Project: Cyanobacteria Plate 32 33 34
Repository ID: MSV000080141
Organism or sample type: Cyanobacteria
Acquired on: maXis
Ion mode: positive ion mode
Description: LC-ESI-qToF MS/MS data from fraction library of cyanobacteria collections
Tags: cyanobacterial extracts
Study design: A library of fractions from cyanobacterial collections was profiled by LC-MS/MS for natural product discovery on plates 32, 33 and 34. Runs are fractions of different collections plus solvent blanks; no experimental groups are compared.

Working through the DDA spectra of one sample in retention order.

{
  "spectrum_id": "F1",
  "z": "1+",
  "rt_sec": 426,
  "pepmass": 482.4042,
  "peaks": [[133.085, 232], [177.110, 54], [198.068, 52], [265.165, 53, "C12H25O6+"], [283.175, 999, "C12H27O7+"], [284.179, 207], [317.299, 84], [465.380, 62, "C25H53O7+ (NH3 lost)"], [480.385, 73], [482.400, 182, "C25H56NO7+ precursor"]]
}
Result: Ion C25H56NO7+, likely [M+NH4]+ of C25H52O7; structure open. Class: Organooxygen compounds. (p = 0.94).
Chance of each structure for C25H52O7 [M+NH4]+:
CCCCCCCCCCCCCOCCOCCOCCOCCOCCOCCO, p=30%
CCCCCCCCCCCC(C)OCCOCCOCCOCCOCCOCCO (in silico), p=6%
CCCCCCC(CCCCC)COCCOCCOCCOCCOCCOCCO, p=3%
none of these, p=61%

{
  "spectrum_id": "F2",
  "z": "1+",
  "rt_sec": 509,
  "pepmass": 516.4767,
  "peaks": [[105.070, 123, "C8H9+"], [302.283, 196, "C21H36N+"], [330.315, 636, "C23H40N+"], [331.321, 184], [386.340, 308, "C26H44NO+"], [387.342, 102], [414.371, 430, "C28H48NO+"], [415.371, 160], [498.466, 96, "C34H60NO+ (H2O lost)"], [516.476, 999, "C34H62NO2+ precursor"]]
}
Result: Formula only (level 4): C34H61NO2, [M+H]+.

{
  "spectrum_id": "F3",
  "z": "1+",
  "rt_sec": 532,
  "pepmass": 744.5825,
  "peaks": [[133.086, 182, "C6H13O3+"], [177.112, 65, "C8H17O4+"], [225.143, 42], [313.312, 42, "C20H41O2+"], [503.300, 33], [727.555, 154, "C38H79O12+ (NH3 lost)"], [728.557, 84], [729.560, 34], [742.539, 37], [744.581, 999, "C38H82NO12+ precursor"]]
}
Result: Ion C38H82NO12+, likely [M+NH4]+ of C38H78O12; structure open. (p = 0.95).
Chance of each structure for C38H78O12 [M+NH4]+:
CCCCCCCCCCCCCCCCOCCOCCOCCOCCOCCOCCOCCOCCOCCOCCOCCO, p=45%
none of these, p=55%

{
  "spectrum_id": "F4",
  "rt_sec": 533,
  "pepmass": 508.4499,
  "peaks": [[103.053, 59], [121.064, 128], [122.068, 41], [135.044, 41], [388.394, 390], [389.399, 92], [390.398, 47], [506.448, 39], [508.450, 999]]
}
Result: No annotation.

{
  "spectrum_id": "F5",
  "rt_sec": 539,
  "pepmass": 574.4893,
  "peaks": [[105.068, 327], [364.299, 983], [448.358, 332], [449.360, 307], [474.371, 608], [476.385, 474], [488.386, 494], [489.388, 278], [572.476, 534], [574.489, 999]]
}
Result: Unassigned.
